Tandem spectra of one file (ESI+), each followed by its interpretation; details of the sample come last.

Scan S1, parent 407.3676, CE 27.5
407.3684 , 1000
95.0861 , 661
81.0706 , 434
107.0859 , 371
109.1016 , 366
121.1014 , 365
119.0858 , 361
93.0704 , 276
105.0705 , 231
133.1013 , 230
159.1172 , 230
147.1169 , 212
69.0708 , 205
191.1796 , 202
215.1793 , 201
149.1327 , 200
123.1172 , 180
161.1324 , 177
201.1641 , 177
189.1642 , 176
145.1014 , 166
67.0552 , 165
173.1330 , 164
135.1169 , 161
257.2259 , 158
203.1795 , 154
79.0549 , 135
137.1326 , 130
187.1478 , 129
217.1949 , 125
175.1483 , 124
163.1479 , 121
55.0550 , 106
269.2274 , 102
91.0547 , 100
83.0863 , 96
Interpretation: The ion is C30H47+.
Fragment ions: m/z 55.0550 C4H7+; m/z 67.0552 C5H7+; m/z 69.0708 C5H9+; m/z 79.0549 C6H7+; m/z 81.0706 C6H9+; m/z 83.0863 C6H11+; m/z 91.0547 C7H7+; m/z 93.0704 C7H9+; m/z 95.0861 C7H11+; m/z 105.0705 C8H9+; m/z 107.0859 C8H11+; m/z 109.1016 C8H13+; m/z 119.0858 C9H11+; m/z 121.1014 C9H13+; m/z 123.1172 C9H15+; m/z 133.1013 C10H13+; m/z 135.1169 C10H15+; m/z 137.1326 C10H17+; m/z 145.1014 C11H13+; m/z 147.1169 C11H15+; m/z 149.1327 C11H17+; m/z 159.1172 C12H15+; m/z 161.1324 C12H17+; m/z 163.1479 C12H19+; m/z 173.1330 C13H17+; m/z 175.1483 C13H19+; m/z 187.1478 C14H19+; m/z 189.1642 C14H21+; m/z 191.1796 C14H23+; m/z 201.1641 C15H21+; m/z 203.1795 C15H23+; m/z 215.1793 C16H23+; m/z 217.1949 C16H25+; m/z 269.2274 C20H29+; m/z 407.3684 C30H47+ (precursor)

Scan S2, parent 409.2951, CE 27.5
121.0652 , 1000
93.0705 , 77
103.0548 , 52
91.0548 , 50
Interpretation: The ion is C24H41O5+.
Fragment ions: m/z 91.0548 C7H7+; m/z 93.0705 C7H9+; m/z 103.0548 C8H7+; m/z 121.0652 C8H9O+

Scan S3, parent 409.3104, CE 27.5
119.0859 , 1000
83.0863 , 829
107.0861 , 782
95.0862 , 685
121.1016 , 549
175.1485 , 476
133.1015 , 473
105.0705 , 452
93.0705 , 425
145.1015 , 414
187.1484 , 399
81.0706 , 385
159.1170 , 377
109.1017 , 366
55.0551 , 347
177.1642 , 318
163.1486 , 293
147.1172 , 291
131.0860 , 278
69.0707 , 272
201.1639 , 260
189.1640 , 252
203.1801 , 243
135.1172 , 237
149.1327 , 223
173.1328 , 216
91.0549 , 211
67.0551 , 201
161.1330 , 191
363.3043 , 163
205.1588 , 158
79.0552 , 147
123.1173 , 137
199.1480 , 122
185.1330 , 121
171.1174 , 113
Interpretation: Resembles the [M+H-H2O]+ spectrum of enoxolone (CC1(C(=O)O)CCC2(C)CCC3(C)C(=CC(=O)C4C5(C)CCC(O)C(C)(C)C5CCC43C)C2C1, m/z 453.3363); the precursor differs by -C2H4O. That gives C28H41O2+. The scaffold is a hypothesis. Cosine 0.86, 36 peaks.
Fragment ions: m/z 55.0551 C4H7+; m/z 67.0551 C5H7+; m/z 69.0707 C5H9+; m/z 79.0552 C6H7+; m/z 81.0706 C6H9+; m/z 83.0863 C6H11+; m/z 91.0549 C7H7+; m/z 93.0705 C7H9+; m/z 95.0862 C7H11+; m/z 105.0705 C8H9+; m/z 107.0861 C8H11+; m/z 109.1017 C8H13+; m/z 119.0859 C9H11+; m/z 121.1016 C9H13+; m/z 123.1173 C9H15+; m/z 131.0860 C10H11+; m/z 133.1015 C10H13+; m/z 135.1172 C10H15+; m/z 145.1015 C11H13+; m/z 147.1172 C11H15+; m/z 149.1327 C11H17+; m/z 159.1170 C12H15+; m/z 161.1330 C12H17+; m/z 163.1486 C12H19+; m/z 171.1174 C13H15+; m/z 173.1328 C13H17+; m/z 175.1485 C13H19+; m/z 185.1330 C14H17+; m/z 187.1484 C14H19+; m/z 189.1640 C14H21+; m/z 199.1480 C15H19+; m/z 201.1639 C15H21+; m/z 363.3043 C27H39+ (loss of CH2O2)

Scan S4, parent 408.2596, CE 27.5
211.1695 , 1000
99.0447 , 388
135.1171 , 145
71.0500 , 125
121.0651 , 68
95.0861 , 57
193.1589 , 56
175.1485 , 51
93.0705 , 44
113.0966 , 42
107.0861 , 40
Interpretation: C19H38NO8+; most likely C19H34O8 as [M+NH4]+. No structure assigned.
Fragment ions: m/z 71.0500 C4H7O+; m/z 93.0705 C7H9+; m/z 95.0861 C7H11+; m/z 99.0447 C5H7O2+; m/z 107.0861 C8H11+; m/z 113.0966 C7H13O+; m/z 121.0651 C8H9O+; m/z 135.1171 C10H15+; m/z 175.1485 C13H19+; m/z 193.1589 C13H21O+; m/z 211.1695 C13H23O2+

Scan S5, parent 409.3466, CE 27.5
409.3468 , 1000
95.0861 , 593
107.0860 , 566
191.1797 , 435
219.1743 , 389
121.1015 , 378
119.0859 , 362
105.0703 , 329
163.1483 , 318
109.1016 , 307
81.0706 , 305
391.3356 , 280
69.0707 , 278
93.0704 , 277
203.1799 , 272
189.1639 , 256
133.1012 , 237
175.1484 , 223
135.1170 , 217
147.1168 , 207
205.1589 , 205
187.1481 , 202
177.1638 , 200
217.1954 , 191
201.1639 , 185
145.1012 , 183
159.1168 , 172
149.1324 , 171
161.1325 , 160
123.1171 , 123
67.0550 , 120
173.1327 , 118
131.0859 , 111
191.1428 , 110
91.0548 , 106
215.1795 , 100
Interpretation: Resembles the [M+H-H2O]+ spectrum of Ursolic acid (CC1CCC2(C(=O)O)CCC3(C)C(=CCC4C5(C)CCC(O)C(C)(C)C5CCC43C)C2C1C, m/z 439.3571); the precursor differs by -CH2O. That gives C29H45O+. The formula is firmer than the structure.
Fragment ions: m/z 67.0550 C5H7+; m/z 69.0707 C5H9+; m/z 81.0706 C6H9+; m/z 91.0548 C7H7+; m/z 93.0704 C7H9+; m/z 95.0861 C7H11+; m/z 105.0703 C8H9+; m/z 107.0860 C8H11+; m/z 109.1016 C8H13+; m/z 119.0859 C9H11+; m/z 121.1015 C9H13+; m/z 123.1171 C9H15+; m/z 131.0859 C10H11+; m/z 133.1012 C10H13+; m/z 135.1170 C10H15+; m/z 145.1012 C11H13+; m/z 147.1168 C11H15+; m/z 149.1324 C11H17+; m/z 159.1168 C12H15+; m/z 161.1325 C12H17+; m/z 163.1483 C12H19+; m/z 173.1327 C13H17+; m/z 175.1484 C13H19+; m/z 177.1638 C13H21+; m/z 187.1481 C14H19+; m/z 189.1639 C14H21+; m/z 191.1797 C14H23+; m/z 201.1639 C15H21+; m/z 203.1799 C15H23+; m/z 205.1589 C14H21O+; m/z 215.1795 C16H23+; m/z 217.1954 C16H25+; m/z 219.1743 C15H23O+; m/z 409.3468 C29H45O+ (precursor)

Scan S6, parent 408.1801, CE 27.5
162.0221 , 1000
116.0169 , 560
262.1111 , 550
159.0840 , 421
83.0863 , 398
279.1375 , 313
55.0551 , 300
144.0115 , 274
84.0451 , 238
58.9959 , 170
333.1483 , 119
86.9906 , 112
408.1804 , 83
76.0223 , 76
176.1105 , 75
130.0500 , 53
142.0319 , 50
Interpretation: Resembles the [M+H]+ spectrum of S-hexyl-glutathione (CCCCCCSCC(NC(=O)CCC(N)C(=O)O)C(=O)NCC(=O)O, m/z 392.1850); the precursor differs by +O. Ion C16H30N3O7S+, neutral C16H29N3O7S. Treat the relationship as a lead only.
Fragment ions: m/z 55.0551 C4H7+; m/z 58.9959 C2H3S+; m/z 76.0223 C2H6NS+; m/z 83.0863 C6H11+; m/z 84.0451 C4H6NO+; m/z 86.9906 C3H3OS+; m/z 116.0169 C4H6NOS+; m/z 130.0500 C5H8NO3+; m/z 144.0115 C5H6NO2S+; m/z 159.0840 C8H15OS+; m/z 162.0221 C5H8NO3S+; m/z 176.1105 C8H18NOS+; m/z 262.1111 C11H20NO4S+; m/z 279.1375 C11H23N2O4S+; m/z 333.1483 C14H25N2O5S+ (loss of C2H5NO2); m/z 408.1804 C16H30N3O7S+ (precursor)

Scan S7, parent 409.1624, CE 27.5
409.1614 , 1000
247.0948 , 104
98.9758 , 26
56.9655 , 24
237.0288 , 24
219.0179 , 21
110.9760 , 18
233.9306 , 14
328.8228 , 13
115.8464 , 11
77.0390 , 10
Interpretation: Not annotated.

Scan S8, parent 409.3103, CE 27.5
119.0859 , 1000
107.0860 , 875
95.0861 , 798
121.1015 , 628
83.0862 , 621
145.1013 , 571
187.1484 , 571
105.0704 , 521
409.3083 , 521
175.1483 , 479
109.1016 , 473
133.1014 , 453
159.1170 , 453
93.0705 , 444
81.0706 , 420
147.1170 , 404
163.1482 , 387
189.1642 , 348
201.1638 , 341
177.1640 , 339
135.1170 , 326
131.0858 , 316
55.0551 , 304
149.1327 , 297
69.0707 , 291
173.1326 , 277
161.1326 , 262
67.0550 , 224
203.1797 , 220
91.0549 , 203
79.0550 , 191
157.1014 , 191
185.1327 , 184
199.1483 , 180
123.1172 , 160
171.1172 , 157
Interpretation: Level 4: C28H41O2+.
Fragment ions: m/z 55.0551 C4H7+; m/z 67.0550 C5H7+; m/z 69.0707 C5H9+; m/z 79.0550 C6H7+; m/z 81.0706 C6H9+; m/z 83.0862 C6H11+; m/z 91.0549 C7H7+; m/z 93.0705 C7H9+; m/z 95.0861 C7H11+; m/z 105.0704 C8H9+; m/z 107.0860 C8H11+; m/z 109.1016 C8H13+; m/z 119.0859 C9H11+; m/z 121.1015 C9H13+; m/z 123.1172 C9H15+; m/z 131.0858 C10H11+; m/z 133.1014 C10H13+; m/z 135.1170 C10H15+; m/z 145.1013 C11H13+; m/z 147.1170 C11H15+; m/z 149.1327 C11H17+; m/z 157.1014 C12H13+; m/z 159.1170 C12H15+; m/z 161.1326 C12H17+; m/z 163.1482 C12H19+; m/z 171.1172 C13H15+; m/z 173.1326 C13H17+; m/z 175.1483 C13H19+; m/z 177.1640 C13H21+; m/z 185.1327 C14H17+; m/z 187.1484 C14H19+; m/z 189.1642 C14H21+; m/z 199.1483 C15H19+; m/z 201.1638 C15H21+; m/z 203.1797 C15H23+; m/z 409.3083 C28H41O2+ (precursor)

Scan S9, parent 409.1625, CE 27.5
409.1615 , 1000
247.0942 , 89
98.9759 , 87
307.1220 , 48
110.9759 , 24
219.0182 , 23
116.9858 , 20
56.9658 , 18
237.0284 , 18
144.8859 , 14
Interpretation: No confident match or formula.

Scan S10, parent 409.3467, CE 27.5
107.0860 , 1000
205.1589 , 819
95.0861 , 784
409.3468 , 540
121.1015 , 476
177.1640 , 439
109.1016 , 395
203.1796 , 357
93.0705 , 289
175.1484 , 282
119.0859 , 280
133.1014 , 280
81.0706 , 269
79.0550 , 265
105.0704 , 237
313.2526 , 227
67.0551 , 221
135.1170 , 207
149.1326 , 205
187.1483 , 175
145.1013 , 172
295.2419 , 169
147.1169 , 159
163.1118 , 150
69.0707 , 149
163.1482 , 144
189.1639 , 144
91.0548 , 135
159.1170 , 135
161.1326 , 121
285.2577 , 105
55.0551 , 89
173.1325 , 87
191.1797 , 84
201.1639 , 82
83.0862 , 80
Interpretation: Level 3: related to the [M+H-H2O]+ ion of Dipterocarpol, CC(C)=CCCC(C)(O)C1CCC2(C)C1CCC1C3(C)CCC(=O)C(C)(C)C3CCC12C, with -CH4 (-16.0313 Da). That gives C29H45O+. The formula is firmer than the structure. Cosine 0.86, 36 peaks.
Fragment ions: m/z 55.0551 C4H7+; m/z 67.0551 C5H7+; m/z 69.0707 C5H9+; m/z 79.0550 C6H7+; m/z 81.0706 C6H9+; m/z 83.0862 C6H11+; m/z 91.0548 C7H7+; m/z 93.0705 C7H9+; m/z 95.0861 C7H11+; m/z 105.0704 C8H9+; m/z 107.0860 C8H11+; m/z 109.1016 C8H13+; m/z 119.0859 C9H11+; m/z 121.1015 C9H13+; m/z 133.1014 C10H13+; m/z 135.1170 C10H15+; m/z 145.1013 C11H13+; m/z 147.1169 C11H15+; m/z 149.1326 C11H17+; m/z 159.1170 C12H15+; m/z 161.1326 C12H17+; m/z 163.1118 C11H15O+; m/z 163.1482 C12H19+; m/z 173.1325 C13H17+; m/z 175.1484 C13H19+; m/z 177.1640 C13H21+; m/z 187.1483 C14H19+; m/z 189.1639 C14H21+; m/z 191.1797 C14H23+; m/z 201.1639 C15H21+; m/z 203.1796 C15H23+; m/z 205.1589 C14H21O+; m/z 409.3468 C29H45O+ (precursor)

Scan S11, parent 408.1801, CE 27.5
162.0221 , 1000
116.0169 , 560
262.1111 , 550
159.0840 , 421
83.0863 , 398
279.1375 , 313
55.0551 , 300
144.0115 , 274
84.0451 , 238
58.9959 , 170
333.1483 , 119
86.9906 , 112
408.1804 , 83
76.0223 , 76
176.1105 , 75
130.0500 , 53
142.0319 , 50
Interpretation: Level 3: related to the [M+H]+ ion of S-hexyl-glutathione, CCCCCCSCC(NC(=O)CCC(N)C(=O)O)C(=O)NCC(=O)O, with +O (+15.9949 Da). That gives C16H29N3O7S ([M+H]+). Treat the relationship as a lead only.
Fragment ions: m/z 55.0551 C4H7+; m/z 58.9959 C2H3S+; m/z 76.0223 C2H6NS+; m/z 83.0863 C6H11+; m/z 84.0451 C4H6NO+; m/z 86.9906 C3H3OS+; m/z 116.0169 C4H6NOS+; m/z 130.0500 C5H8NO3+; m/z 144.0115 C5H6NO2S+; m/z 159.0840 C8H15OS+; m/z 162.0221 C5H8NO3S+; m/z 176.1105 C8H18NOS+; m/z 262.1111 C11H20NO4S+; m/z 279.1375 C11H23N2O4S+; m/z 333.1483 C14H25N2O5S+ (loss of C2H5NO2); m/z 408.1804 C16H30N3O7S+ (precursor)

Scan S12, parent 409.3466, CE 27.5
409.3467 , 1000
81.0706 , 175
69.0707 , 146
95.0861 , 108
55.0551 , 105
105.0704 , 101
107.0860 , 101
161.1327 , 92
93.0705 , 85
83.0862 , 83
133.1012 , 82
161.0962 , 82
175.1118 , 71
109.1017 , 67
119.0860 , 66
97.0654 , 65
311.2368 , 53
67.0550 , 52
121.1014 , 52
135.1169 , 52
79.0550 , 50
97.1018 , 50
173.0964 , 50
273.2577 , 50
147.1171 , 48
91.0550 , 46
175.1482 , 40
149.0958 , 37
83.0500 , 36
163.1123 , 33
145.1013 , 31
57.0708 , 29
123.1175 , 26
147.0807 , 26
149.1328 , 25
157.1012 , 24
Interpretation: The ion is C29H45O+. Likely class: Steroids and steroid derivatives.
Fragment ions: m/z 55.0551 C4H7+; m/z 57.0708 C4H9+; m/z 67.0550 C5H7+; m/z 69.0707 C5H9+; m/z 79.0550 C6H7+; m/z 81.0706 C6H9+; m/z 83.0500 C5H7O+; m/z 83.0862 C6H11+; m/z 91.0550 C7H7+; m/z 93.0705 C7H9+; m/z 95.0861 C7H11+; m/z 97.0654 C6H9O+; m/z 97.1018 C7H13+; m/z 105.0704 C8H9+; m/z 107.0860 C8H11+; m/z 109.1017 C8H13+; m/z 119.0860 C9H11+; m/z 121.1014 C9H13+; m/z 123.1175 C9H15+; m/z 133.1012 C10H13+; m/z 135.1169 C10H15+; m/z 145.1013 C11H13+; m/z 147.0807 C10H11O+; m/z 147.1171 C11H15+; m/z 149.0958 C10H13O+; m/z 149.1328 C11H17+; m/z 157.1012 C12H13+; m/z 161.0962 C11H13O+; m/z 161.1327 C12H17+; m/z 163.1123 C11H15O+; m/z 173.0964 C12H13O+; m/z 175.1118 C12H15O+; m/z 175.1482 C13H19+; m/z 273.2577 C20H33+; m/z 311.2368 C22H31O+ (loss of C7H14); m/z 409.3467 C29H45O+ (precursor)

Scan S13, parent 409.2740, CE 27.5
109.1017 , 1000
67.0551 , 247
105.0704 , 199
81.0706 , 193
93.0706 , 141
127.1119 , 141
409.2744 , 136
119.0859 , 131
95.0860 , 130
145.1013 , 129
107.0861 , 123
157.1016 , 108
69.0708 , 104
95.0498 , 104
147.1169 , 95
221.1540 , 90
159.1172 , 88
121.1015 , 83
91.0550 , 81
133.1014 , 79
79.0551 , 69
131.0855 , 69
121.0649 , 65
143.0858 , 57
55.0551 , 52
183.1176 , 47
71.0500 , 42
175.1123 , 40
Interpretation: The ion is C27H37O3+.
Fragment ions: m/z 55.0551 C4H7+; m/z 67.0551 C5H7+; m/z 69.0708 C5H9+; m/z 71.0500 C4H7O+; m/z 79.0551 C6H7+; m/z 81.0706 C6H9+; m/z 91.0550 C7H7+; m/z 93.0706 C7H9+; m/z 95.0498 C6H7O+; m/z 95.0860 C7H11+; m/z 105.0704 C8H9+; m/z 107.0861 C8H11+; m/z 109.1017 C8H13+; m/z 119.0859 C9H11+; m/z 121.0649 C8H9O+; m/z 121.1015 C9H13+; m/z 127.1119 C8H15O+; m/z 131.0855 C10H11+; m/z 133.1014 C10H13+; m/z 143.0858 C11H11+; m/z 145.1013 C11H13+; m/z 147.1169 C11H15+; m/z 157.1016 C12H13+; m/z 159.1172 C12H15+; m/z 175.1123 C12H15O+; m/z 183.1176 C14H15+; m/z 221.1540 C14H21O2+; m/z 409.2744 C27H37O3+ (precursor)

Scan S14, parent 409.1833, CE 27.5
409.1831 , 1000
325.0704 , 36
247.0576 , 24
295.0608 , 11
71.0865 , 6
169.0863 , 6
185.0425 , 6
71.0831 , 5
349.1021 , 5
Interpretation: No confident match or formula.

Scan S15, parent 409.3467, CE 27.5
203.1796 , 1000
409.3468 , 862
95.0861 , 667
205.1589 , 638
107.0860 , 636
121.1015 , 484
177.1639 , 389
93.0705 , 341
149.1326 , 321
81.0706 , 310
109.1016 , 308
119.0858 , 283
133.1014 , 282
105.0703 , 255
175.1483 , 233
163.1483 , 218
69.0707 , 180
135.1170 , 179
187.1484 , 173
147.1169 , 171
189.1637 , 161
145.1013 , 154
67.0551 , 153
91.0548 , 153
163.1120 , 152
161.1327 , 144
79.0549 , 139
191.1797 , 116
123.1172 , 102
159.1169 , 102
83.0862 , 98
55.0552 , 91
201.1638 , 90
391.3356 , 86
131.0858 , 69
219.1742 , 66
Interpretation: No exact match. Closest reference: Katonic acid, CC1(C(=O)O)CCC2(C)CCC3(C)C(=CCC4C5(C)CCC(O)C(C)(C)C5CCC43C)C2C1 ([M+H-H2O]+ 439.3571), shifted by -30.0106 (-CH2O). That gives C29H45O+. The link is tentative.
Fragment ions: m/z 55.0552 C4H7+; m/z 67.0551 C5H7+; m/z 69.0707 C5H9+; m/z 79.0549 C6H7+; m/z 81.0706 C6H9+; m/z 83.0862 C6H11+; m/z 91.0548 C7H7+; m/z 93.0705 C7H9+; m/z 95.0861 C7H11+; m/z 105.0703 C8H9+; m/z 107.0860 C8H11+; m/z 109.1016 C8H13+; m/z 119.0858 C9H11+; m/z 121.1015 C9H13+; m/z 123.1172 C9H15+; m/z 131.0858 C10H11+; m/z 133.1014 C10H13+; m/z 135.1170 C10H15+; m/z 145.1013 C11H13+; m/z 147.1169 C11H15+; m/z 149.1326 C11H17+; m/z 159.1169 C12H15+; m/z 161.1327 C12H17+; m/z 163.1483 C12H19+; m/z 175.1483 C13H19+; m/z 177.1639 C13H21+; m/z 187.1484 C14H19+; m/z 189.1637 C14H21+; m/z 191.1797 C14H23+; m/z 201.1638 C15H21+; m/z 203.1796 C15H23+; m/z 205.1589 C14H21O+; m/z 219.1742 C15H23O+; m/z 409.3468 C29H45O+ (precursor)

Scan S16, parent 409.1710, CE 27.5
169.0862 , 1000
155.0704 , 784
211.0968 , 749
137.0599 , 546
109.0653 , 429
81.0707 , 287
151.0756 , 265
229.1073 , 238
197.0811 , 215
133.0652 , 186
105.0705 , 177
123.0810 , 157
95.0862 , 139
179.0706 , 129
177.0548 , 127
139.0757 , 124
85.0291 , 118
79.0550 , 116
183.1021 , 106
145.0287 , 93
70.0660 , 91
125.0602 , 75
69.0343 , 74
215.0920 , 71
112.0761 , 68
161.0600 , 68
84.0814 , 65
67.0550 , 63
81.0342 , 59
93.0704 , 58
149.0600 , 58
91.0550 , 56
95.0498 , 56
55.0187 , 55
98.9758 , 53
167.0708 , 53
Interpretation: The ion is C17H29O11+.
Fragment ions: m/z 55.0187 C3H3O+; m/z 67.0550 C5H7+; m/z 69.0343 C4H5O+; m/z 79.0550 C6H7+; m/z 81.0342 C5H5O+; m/z 81.0707 C6H9+; m/z 85.0291 C4H5O2+; m/z 91.0550 C7H7+; m/z 93.0704 C7H9+; m/z 95.0498 C6H7O+; m/z 95.0862 C7H11+; m/z 105.0705 C8H9+; m/z 109.0653 C7H9O+; m/z 123.0810 C8H11O+; m/z 125.0602 C7H9O2+; m/z 133.0652 C9H9O+; m/z 137.0599 C8H9O2+; m/z 139.0757 C8H11O2+; m/z 145.0287 C9H5O2+; m/z 149.0600 C9H9O2+; m/z 151.0756 C9H11O2+; m/z 155.0704 C8H11O3+; m/z 161.0600 C10H9O2+; m/z 167.0708 C9H11O3+; m/z 169.0862 C9H13O3+; m/z 177.0548 C10H9O3+; m/z 179.0706 C10H11O3+; m/z 183.1021 C10H15O3+; m/z 197.0811 C10H13O4+; m/z 211.0968 C11H15O4+; m/z 215.0920 C10H15O5+; m/z 229.1073 C11H17O5+

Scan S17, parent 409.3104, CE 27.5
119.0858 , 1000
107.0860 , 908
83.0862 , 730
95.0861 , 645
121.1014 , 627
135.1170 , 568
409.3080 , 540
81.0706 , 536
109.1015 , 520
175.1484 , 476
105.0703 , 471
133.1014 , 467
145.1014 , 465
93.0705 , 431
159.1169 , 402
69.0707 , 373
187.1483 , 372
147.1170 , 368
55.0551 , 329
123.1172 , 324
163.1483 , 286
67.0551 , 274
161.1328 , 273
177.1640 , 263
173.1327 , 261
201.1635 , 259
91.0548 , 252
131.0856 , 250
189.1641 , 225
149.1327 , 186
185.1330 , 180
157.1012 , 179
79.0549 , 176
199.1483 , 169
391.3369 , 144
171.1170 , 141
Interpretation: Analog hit: enoxolone | CC1(C(=O)O)CCC2(C)CCC3(C)C(=CC(=O)C4C5(C)CCC(O)C(C)(C)C5CCC43C)C2C1 | [M+H-H2O]+ | delta -44.0262 | -C2H4O. That gives C28H41O2+. The link is tentative.
Fragment ions: m/z 55.0551 C4H7+; m/z 67.0551 C5H7+; m/z 69.0707 C5H9+; m/z 79.0549 C6H7+; m/z 81.0706 C6H9+; m/z 83.0862 C6H11+; m/z 91.0548 C7H7+; m/z 93.0705 C7H9+; m/z 95.0861 C7H11+; m/z 105.0703 C8H9+; m/z 107.0860 C8H11+; m/z 109.1015 C8H13+; m/z 119.0858 C9H11+; m/z 121.1014 C9H13+; m/z 123.1172 C9H15+; m/z 131.0856 C10H11+; m/z 133.1014 C10H13+; m/z 135.1170 C10H15+; m/z 145.1014 C11H13+; m/z 147.1170 C11H15+; m/z 149.1327 C11H17+; m/z 157.1012 C12H13+; m/z 159.1169 C12H15+; m/z 161.1328 C12H17+; m/z 163.1483 C12H19+; m/z 171.1170 C13H15+; m/z 173.1327 C13H17+; m/z 175.1484 C13H19+; m/z 185.1330 C14H17+; m/z 187.1483 C14H19+; m/z 189.1641 C14H21+; m/z 199.1483 C15H19+; m/z 201.1635 C15H21+; m/z 409.3080 C28H41O2+ (precursor)

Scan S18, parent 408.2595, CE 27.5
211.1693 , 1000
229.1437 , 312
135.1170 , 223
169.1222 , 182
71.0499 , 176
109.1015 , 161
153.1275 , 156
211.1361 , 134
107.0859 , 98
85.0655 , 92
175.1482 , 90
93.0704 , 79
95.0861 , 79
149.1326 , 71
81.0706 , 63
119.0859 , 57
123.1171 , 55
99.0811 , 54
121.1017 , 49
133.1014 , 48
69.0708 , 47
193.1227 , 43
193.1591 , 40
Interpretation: C19H38NO8+; most likely C19H34O8 as [M+NH4]+. No structure assigned.
Fragment ions: m/z 69.0708 C5H9+; m/z 71.0499 C4H7O+; m/z 81.0706 C6H9+; m/z 85.0655 C5H9O+; m/z 93.0704 C7H9+; m/z 95.0861 C7H11+; m/z 99.0811 C6H11O+; m/z 107.0859 C8H11+; m/z 109.1015 C8H13+; m/z 119.0859 C9H11+; m/z 121.1017 C9H13+; m/z 123.1171 C9H15+; m/z 133.1014 C10H13+; m/z 135.1170 C10H15+; m/z 149.1326 C11H17+; m/z 153.1275 C10H17O+; m/z 169.1222 C10H17O2+; m/z 175.1482 C13H19+; m/z 193.1227 C12H17O2+; m/z 193.1591 C13H21O+; m/z 211.1361 C15H17N+•; m/z 211.1693 C13H23O2+; m/z 229.1437 C12H21O4+

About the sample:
Source given for the study: Osmanthus fragrans
Mass spectrometer: Q Exactive
Title: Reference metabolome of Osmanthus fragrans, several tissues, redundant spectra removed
